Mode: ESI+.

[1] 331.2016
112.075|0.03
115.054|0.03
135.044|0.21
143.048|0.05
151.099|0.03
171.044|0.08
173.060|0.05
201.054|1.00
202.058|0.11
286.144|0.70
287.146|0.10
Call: Likely formula C19H26N2O3 ([M+H]+, ion C19H27N2O3+). Likely class: Benzodioxoles. Confidence 0.99. Retention 6.1 min.
Peak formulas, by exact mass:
- 135.044 C8H7O2+
- 171.044 C11H7O2+
- 173.060 C11H9O2+
- 201.054 C12H9O3+
- 286.144 C17H20NO3+ (C2H7N lost)

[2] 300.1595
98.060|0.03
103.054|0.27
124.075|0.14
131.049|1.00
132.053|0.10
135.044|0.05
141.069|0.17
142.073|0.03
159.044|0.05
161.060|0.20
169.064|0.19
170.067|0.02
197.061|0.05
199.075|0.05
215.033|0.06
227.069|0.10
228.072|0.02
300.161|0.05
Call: Likely formula C18H21NO3 ([M+H]+, ion C18H22NO3+). Likely class: Benzodioxoles. Confidence 0.99. Retention 6.1 min.
Peak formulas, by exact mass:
- 103.054 C8H7+
- 124.075 C7H10NO+
- 131.049 C9H7O+
- 135.044 C8H7O2+
- 141.069 C11H9+
- 159.044 C10H7O2+
- 161.060 C10H9O2+
- 169.064 C12H9O+
- 197.061 C13H9O2+
- 199.075 C13H11O2+
- 227.069 C14H11O3+ (C4H11N lost)
- 300.161 precursor

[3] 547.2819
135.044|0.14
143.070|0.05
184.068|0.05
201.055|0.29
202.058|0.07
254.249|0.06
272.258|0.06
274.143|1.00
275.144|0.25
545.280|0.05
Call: Ion formula C32H39N2O6+; adduct and structure open. Likely class: Benzodioxoles. Confidence 0.98. Retention 5.9 min.
Peak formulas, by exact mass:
- 135.044 C8H7O2+
- 143.070 C7H11O3+
- 201.055 C12H9O3+
- 274.143 C16H20NO3+

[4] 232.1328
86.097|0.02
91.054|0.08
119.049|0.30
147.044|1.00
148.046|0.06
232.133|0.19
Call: Ion formula C14H18NO2+; adduct and structure open. Likely class: Cinnamic acids and derivatives. Confidence 1.00. Retention 4.8 min.
Peak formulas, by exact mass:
- 91.054 C7H7+
- 119.049 C8H7O+
- 147.044 C9H7O2+ (C5H11N lost)
- 232.133 precursor

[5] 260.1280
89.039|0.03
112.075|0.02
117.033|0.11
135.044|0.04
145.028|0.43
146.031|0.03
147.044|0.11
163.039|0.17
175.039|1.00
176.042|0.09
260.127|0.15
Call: [M+H]+, C15H17NO3, O=C(C=Cc1ccc2c(c1)OCO2)N1CCCCC1, Ilepcimide [level 2] A positional isomer or stereoisomer could give the same spectrum. Compound class: Cinnamic acids and derivatives. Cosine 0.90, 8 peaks. Retention 5.5 min.
Peak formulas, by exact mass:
- 89.039 C7H5+
- 112.075 C6H10NO+
- 117.033 C8H5O+
- 135.044 C8H7O2+
- 145.028 C9H5O2+
- 147.044 C9H7O2+ coumaroyl acylium
- 163.039 C9H7O3+ caffeoyl acylium
- 175.039 C10H7O3+ (C5H11N lost)
- 260.127 precursor

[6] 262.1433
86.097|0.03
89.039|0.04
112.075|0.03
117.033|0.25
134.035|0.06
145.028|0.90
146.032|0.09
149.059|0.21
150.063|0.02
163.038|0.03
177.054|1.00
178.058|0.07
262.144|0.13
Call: Ion formula C15H20NO3+; adduct and structure open. Likely class: Cinnamic acids and derivatives. Confidence 1.00. Retention 4.8 min.
Peak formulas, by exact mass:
- 117.033 C8H5O+
- 145.028 C9H5O2+
- 149.059 C9H9O2+
- 177.054 C10H9O3+ (C5H11N lost)
- 262.144 precursor

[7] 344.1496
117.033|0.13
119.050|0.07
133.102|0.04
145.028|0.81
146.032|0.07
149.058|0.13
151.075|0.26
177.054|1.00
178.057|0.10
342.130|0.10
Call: Putatively n-feruloyl-3-methoxytyramine (C19H21NO5, [M+H]+): COc1cc(C=CC(O)=NCCc2ccc(O)c(OC)c2)ccc1O Regioisomers cannot be ruled out by MS2. Class: Cinnamic acids and derivatives. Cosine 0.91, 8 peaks. Retention 4.5 min.
Peak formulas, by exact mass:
- 117.033 C8H5O+
- 119.050 C8H7O+
- 145.028 C9H5O2+
- 151.075 C9H11O2+
- 177.054 C10H9O3+

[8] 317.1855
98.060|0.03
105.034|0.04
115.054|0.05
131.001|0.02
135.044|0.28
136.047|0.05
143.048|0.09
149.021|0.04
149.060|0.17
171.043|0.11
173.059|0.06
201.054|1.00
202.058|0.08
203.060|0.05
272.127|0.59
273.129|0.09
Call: Likely formula C18H24N2O3 ([M+H]+, ion C18H25N2O3+). Likely class: Benzodioxoles. Confidence 0.99. Retention 5.7 min.
Peak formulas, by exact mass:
- 105.034 C7H5O+
- 115.054 C9H7+
- 135.044 C8H7O2+
- 149.060 C9H9O2+
- 171.043 C11H7O2+
- 173.059 C11H9O2+
- 201.054 C12H9O3+
- 272.127 C16H18NO3+ (C2H7N lost)

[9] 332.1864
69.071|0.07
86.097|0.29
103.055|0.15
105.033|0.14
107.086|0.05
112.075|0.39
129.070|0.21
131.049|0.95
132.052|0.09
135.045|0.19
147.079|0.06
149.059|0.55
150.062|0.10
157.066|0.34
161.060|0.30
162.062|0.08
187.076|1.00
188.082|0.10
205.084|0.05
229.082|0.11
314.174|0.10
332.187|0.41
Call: Ion formula C19H26NO4+; adduct and structure open. Likely class: Benzodioxoles. Confidence 0.99. Retention 5.8 min.
Peak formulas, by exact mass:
- 69.071 C5H9+
- 86.097 C5H12N+
- 103.055 C8H7+
- 105.033 C7H5O+
- 107.086 C8H11+
- 112.075 C6H10NO+
- 129.070 C10H9+
- 131.049 C9H7O+
- 135.045 C8H7O2+
- 147.079 C10H11O+
- 149.059 C9H9O2+
- 157.066 C11H9O+
- 161.060 C10H9O2+
- 187.076 C12H11O2+
- 314.174 C19H24NO3+ (H2O lost)
- 332.187 precursor

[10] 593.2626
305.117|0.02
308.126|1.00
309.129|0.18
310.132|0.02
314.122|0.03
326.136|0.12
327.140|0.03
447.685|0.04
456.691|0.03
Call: Ion formula C34H38N2NaO6+; adduct and structure open. Confidence 0.96. Retention 6.0 min.
Peak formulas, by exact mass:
- 308.126 C17H19NNaO3+
- 326.136 C17H21NNaO4+

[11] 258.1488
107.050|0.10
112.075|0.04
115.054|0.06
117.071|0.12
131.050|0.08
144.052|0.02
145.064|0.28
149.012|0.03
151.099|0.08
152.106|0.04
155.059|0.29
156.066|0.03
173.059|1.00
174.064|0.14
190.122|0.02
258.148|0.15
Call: Ion formula C16H20NO2+; adduct and structure open. Confidence 1.00. Retention 5.2 min.
Peak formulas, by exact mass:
- 107.050 C7H7O+
- 115.054 C9H7+
- 131.050 C9H7O+
- 145.064 C10H9O+
- 173.059 C11H9O2+ (C5H11N lost)
- 258.148 precursor

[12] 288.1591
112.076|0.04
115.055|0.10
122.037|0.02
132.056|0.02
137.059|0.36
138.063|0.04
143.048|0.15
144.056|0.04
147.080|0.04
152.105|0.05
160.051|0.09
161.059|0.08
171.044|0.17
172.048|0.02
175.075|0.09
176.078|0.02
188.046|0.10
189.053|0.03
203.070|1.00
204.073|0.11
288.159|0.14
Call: Ion formula C17H22NO3+; adduct and structure open. Likely class: Phenols. Confidence 1.00. Retention 5.3 min.
Peak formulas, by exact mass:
- 112.076 C6H10NO+
- 115.055 C9H7+
- 137.059 C8H9O2+
- 143.048 C10H7O+
- 161.059 C10H9O2+
- 171.044 C11H7O2+
- 175.075 C11H11O2+
- 203.070 C12H11O3+ (C5H11N lost)
- 288.159 precursor

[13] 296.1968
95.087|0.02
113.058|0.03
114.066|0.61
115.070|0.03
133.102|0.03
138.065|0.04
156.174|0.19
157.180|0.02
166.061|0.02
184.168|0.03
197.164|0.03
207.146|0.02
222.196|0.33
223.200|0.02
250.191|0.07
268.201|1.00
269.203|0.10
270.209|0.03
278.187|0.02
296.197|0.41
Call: Best ion formula, uncertain: C15H26N3O3+. Confidence 0.70. Retention 5.4 min.
Peak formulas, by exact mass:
- 114.066 C4H8N3O+
- 156.174 C10H22N+
- 222.196 C13H24N3+ (C2H2O3 lost)
- 250.191 C14H24N3O+ (CH2O2 lost)
- 268.201 C14H26N3O2+ (CO lost)
- 296.197 precursor

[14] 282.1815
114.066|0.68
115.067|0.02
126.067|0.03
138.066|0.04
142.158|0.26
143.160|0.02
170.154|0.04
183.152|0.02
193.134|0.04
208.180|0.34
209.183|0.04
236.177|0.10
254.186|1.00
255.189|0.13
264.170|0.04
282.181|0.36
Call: Level 4: C14H23N3O3 | [M+H]+. Retention 5.0 min.
Peak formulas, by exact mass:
- 114.066 C4H8N3O+
- 138.066 C6H8N3O+
- 142.158 C9H20N+
- 193.134 C11H17N2O+ (C3H7NO2 lost)
- 208.180 C12H22N3+ (C2H2O3 lost)
- 236.177 C13H22N3O+ (CH2O2 lost)
- 254.186 C13H24N3O2+ (CO lost)
- 264.170 C14H22N3O2+ (H2O lost)
- 282.181 precursor

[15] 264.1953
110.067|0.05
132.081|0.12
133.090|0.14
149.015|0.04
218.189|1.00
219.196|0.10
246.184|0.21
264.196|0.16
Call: Likely formula C16H25NO2 ([M+H]+, ion C16H26NO2+). Confidence 0.97. Retention 4.7 min.
Peak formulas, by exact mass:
- 132.081 C9H10N+
- 218.189 C15H24N+ (CH2O2 lost)
- 246.184 C16H24NO+ (H2O lost)
- 264.196 precursor

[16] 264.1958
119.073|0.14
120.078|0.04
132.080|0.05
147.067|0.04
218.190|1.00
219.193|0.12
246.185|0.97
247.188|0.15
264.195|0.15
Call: Likely formula C16H25NO2 ([M+H]+, ion C16H26NO2+). Confidence 0.95. Retention 5.0 min.
Peak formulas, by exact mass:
- 119.073 C8H9N+•
- 218.190 C15H24N+ (CH2O2 lost)
- 246.185 C16H24NO+ (H2O lost)
- 264.195 precursor
Candidates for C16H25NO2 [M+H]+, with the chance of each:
- 10-(6-methyl-2-pyridinyl)decanoic acid, Cc1cccc(CCCCCCCCCC(=O)O)n1 (32%)
- not listed (68%)

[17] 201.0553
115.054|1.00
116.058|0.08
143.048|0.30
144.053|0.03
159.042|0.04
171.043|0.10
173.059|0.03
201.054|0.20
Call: Ion formula C12H9O3+; adduct and structure open. Likely class: Benzodioxoles. Confidence 1.00. Retention 6.1 min.
Peak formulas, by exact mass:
- 115.054 C9H7+ (C3H2O3 lost)
- 143.048 C10H7O+ (C2H2O2 lost)
- 171.043 C11H7O2+ (CH2O lost)
- 201.054 precursor
Candidates, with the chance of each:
- Piperic Acid, O=C(O)C=CC=Cc1ccc2c(c1)OCO2 as [M+H-H2O]+ (30%)
- 4-(1,3-benzodioxol-5-ylmethylidene)cyclobut-2-en-1-one, O=C1C=CC1=Cc1ccc2c(c1)OCO2 as [M+H]+ (3%)
- not listed (67%)

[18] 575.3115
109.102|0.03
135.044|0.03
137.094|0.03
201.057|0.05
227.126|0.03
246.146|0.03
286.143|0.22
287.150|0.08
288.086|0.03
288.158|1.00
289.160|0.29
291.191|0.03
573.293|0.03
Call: Ion formula C34H43N2O6+; adduct and structure open. Likely class: Benzodioxoles. Confidence 0.93. Retention 6.0 min.
Peak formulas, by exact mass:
- 286.143 C17H20NO3+
- 287.150 C14H23O6+
- 288.158 C17H22NO3+

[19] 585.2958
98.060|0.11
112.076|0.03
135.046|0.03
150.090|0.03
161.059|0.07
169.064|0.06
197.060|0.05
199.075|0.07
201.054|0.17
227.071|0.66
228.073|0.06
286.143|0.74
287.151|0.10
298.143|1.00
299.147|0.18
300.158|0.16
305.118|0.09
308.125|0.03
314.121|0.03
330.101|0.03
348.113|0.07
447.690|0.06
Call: Likely formula C35H40N2O6 ([M+H]+, ion C35H41N2O6+). Likely class: Benzodioxoles. Confidence 0.92. Retention 6.1 min.
Peak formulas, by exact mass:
- 98.060 C5H8NO+
- 161.059 C10H9O2+
- 197.060 C13H9O2+
- 199.075 C13H11O2+
- 201.054 C12H9O3+
- 227.071 C14H11O3+
- 286.143 C17H20NO3+
- 298.143 C18H20NO3+
- 300.158 C18H22NO3+
- 305.118 C20H17O3+
Candidates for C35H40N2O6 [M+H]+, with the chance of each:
- O=C(C=CC1C(CCc2ccc3c(c2)OCO3)C(C=CC(=O)N2CCCC2)C1c1ccc2c(c1)OCO2)N1CCCCC1 (in silico) (12%)
- not listed (88%)

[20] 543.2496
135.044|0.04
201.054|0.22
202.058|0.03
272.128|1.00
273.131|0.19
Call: Ion formula C32H35N2O6+; adduct and structure open. Likely class: Benzodioxoles. Confidence 1.00. Retention 5.6 min.
Peak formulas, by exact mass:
- 201.054 C12H9O3+
- 272.128 C16H18NO3+

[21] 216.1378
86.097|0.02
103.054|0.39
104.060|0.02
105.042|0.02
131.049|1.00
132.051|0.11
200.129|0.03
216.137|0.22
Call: Ion formula C14H18NO+; adduct and structure open. Likely class: Cinnamic acids and derivatives. Confidence 1.00. Retention 5.6 min.
Peak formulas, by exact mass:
- 103.054 C8H7+
- 131.049 C9H7O+ (C5H11N lost)
- 216.137 precursor

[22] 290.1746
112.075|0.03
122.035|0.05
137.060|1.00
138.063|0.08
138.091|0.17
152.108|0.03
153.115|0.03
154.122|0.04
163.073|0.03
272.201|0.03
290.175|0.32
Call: Ion formula C17H24NO3+; adduct and structure open. Likely class: Phenols. Confidence 0.99. Retention 5.2 min.
Peak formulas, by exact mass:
- 137.060 C8H9O2+
- 138.091 C8H12NO+
- 154.122 C9H16NO+
- 290.175 precursor

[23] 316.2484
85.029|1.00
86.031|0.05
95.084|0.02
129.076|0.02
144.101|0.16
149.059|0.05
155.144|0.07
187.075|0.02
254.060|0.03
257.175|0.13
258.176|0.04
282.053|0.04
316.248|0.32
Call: CAR 10:0, C17H33NO4, [M+H]+; acylcarnitine by its class-specific fragments. Branching and the place of the chain on the backbone are not determined. Retention 5.4 min.
Peak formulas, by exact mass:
- 85.029 C4H5O2+
- 144.101 C7H14NO2+
- 149.059 C9H9O2+
- 155.144 C10H19O+
- 257.175 C14H25O4+ (C3H9N lost)
- 316.248 precursor

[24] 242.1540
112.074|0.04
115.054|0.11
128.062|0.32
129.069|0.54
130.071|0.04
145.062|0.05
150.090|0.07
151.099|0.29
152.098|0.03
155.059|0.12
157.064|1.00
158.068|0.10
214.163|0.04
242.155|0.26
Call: Ion formula C16H20NO+; adduct and structure open. Likely class: Piperidines. Confidence 1.00. Retention 6.2 min.
Peak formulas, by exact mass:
- 115.054 C9H7+
- 128.062 C10H8+•
- 129.069 C10H9+
- 151.099 C9H13NO+•
- 157.064 C11H9O+ (C5H11N lost)
- 242.155 precursor

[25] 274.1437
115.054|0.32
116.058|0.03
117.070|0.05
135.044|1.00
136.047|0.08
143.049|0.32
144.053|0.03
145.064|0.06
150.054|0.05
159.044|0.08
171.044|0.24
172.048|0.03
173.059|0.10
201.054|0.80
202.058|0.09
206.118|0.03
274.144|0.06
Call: Putatively Piperlonguminine (C16H19NO3, [M+H]+): c12cc(C=CC=CC(=O)NCC(C)C)ccc1OCO2. Compound class: Organoheterocyclic compounds > Benzodioxoles. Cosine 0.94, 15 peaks. Retention 5.9 min.
Peak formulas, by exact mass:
- 115.054 C9H7+
- 117.070 C9H9+
- 135.044 C8H7O2+
- 143.049 C10H7O+
- 145.064 C10H9O+
- 150.054 C8H8NO2+
- 159.044 C10H7O2+
- 171.044 C11H7O2+
- 173.059 C11H9O2+
- 201.054 C12H9O3+ (C4H11N lost)
- 206.118 C12H16NO2+ (C4H4O lost)
- 274.144 precursor

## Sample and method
Source given for the study: food metagenome
Acquired on: maXis
Study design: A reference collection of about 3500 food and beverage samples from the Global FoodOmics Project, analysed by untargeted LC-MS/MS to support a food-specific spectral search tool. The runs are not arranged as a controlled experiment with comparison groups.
Extract: ethanol
Material: food and beverage
Method: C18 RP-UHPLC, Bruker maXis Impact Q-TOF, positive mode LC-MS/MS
Project: Global Foodomics dataset 3500
